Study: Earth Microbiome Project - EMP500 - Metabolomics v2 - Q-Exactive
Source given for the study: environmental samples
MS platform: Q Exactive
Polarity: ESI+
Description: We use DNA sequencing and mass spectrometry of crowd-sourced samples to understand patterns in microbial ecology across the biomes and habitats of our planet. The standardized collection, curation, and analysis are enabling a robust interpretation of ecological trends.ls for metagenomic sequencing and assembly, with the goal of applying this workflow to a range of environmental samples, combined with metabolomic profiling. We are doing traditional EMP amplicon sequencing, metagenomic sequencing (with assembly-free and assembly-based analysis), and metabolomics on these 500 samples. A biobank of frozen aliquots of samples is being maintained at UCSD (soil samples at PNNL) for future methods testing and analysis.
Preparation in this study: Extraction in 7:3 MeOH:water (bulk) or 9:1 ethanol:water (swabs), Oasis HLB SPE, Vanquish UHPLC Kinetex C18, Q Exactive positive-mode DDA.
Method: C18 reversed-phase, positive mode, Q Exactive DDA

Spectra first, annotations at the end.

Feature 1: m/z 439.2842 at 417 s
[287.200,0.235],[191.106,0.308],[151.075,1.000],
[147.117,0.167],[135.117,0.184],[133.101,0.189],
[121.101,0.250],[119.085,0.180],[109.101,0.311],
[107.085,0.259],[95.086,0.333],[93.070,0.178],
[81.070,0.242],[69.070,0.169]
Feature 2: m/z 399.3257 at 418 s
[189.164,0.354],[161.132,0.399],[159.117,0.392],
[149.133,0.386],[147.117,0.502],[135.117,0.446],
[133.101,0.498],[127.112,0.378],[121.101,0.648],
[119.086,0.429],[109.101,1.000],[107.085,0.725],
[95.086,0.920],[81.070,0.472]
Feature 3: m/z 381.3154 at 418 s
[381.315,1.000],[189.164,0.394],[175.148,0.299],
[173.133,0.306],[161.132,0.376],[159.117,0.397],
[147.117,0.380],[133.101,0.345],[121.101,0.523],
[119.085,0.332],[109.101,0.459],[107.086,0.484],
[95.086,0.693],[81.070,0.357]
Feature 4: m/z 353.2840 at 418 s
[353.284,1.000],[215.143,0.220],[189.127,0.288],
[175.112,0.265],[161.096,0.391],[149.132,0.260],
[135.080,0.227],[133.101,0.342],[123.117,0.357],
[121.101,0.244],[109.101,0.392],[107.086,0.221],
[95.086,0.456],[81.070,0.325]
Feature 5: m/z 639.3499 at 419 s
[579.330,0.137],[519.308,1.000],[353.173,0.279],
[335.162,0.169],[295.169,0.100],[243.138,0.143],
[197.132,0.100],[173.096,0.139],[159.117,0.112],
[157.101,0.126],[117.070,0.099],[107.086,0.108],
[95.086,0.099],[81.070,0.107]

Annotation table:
1 (439.2842): Best ion formula, uncertain: C28H39O4+.
Peak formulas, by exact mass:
69.070 = C5H9+
81.070 = C6H9+
93.070 = C7H9+
95.086 = C7H11+
107.085 = C8H11+
109.101 = C8H13+
119.085 = C9H11+
147.117 = C11H15+
151.075 = C9H11O2+
191.106 = C12H15O2+
287.200 = C19H27O2+ (loss of C9H12O2)
2 (399.3257): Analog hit: 24(S)-hydroxycholesterol | CC(C)C(O)CCC(C)C1CCC2C3CC=C4CC(O)CCC4(C)C3CCC12C | [M+H-H2O]+ | delta +13.9793 | +O -H2. 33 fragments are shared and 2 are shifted. That gives C27H43O2+. Probably CH2 oxidized to a carbonyl; the site is not known. The scaffold is a hypothesis.
Peak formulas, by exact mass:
81.070 = C6H9+
95.086 = C7H11+
107.085 = C8H11+
109.101 = C8H13+
119.086 = C9H11+
127.112 = C8H15O+
147.117 = C11H15+
149.133 = C11H17+
161.132 = C12H17+
189.164 = C14H21+
3 (381.3154): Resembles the [M+H-H2O]+ spectrum of 24(S)-hydroxycholesterol (CC(C)C(O)CCC(C)C1CCC2C3CC=C4CC(O)CCC4(C)C3CCC12C, m/z 385.3465); the precursor differs by -H4. (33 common, 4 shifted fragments) Ion formula C27H41O+. The scaffold is a hypothesis.
Peak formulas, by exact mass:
81.070 = C6H9+
95.086 = C7H11+
107.086 = C8H11+
109.101 = C8H13+
119.085 = C9H11+
147.117 = C11H15+
161.132 = C12H17+
173.133 = C13H17+
175.148 = C13H19+
189.164 = C14H21+ (loss of C13H20O)
381.315 = C27H41O+ precursor
4 (353.2840): Ion formula C25H37O+; adduct and structure open. Estimated probability 0.92.
Peak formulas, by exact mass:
81.070 = C6H9+
95.086 = C7H11+
107.086 = C8H11+
109.101 = C8H13+
123.117 = C9H15+
135.080 = C9H11O+
149.132 = C11H17+
161.096 = C11H13O+ (loss of C14H24)
175.112 = C12H15O+ (loss of C13H22)
189.127 = C13H17O+ (loss of C12H20)
215.143 = C15H19O+ (loss of C10H18)
353.284 = C25H37O+ precursor
5 (639.3499): C35H52NaO9+; most likely C35H52O9 as [M+Na]+. No structure assigned.
Peak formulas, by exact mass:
81.070 = C6H9+
95.086 = C7H11+
107.086 = C8H11+
117.070 = C9H9+
157.101 = C12H13+
173.096 = C12H13O+
197.132 = C15H17+
243.138 = C16H19O2+
295.169 = C20H23O2+
335.162 = C20H24NaO3+
353.173 = C20H26NaO4+
519.308 = C31H44NaO5+ (loss of C4H8O4)
579.330 = C33H48NaO7+ (loss of C2H4O2)
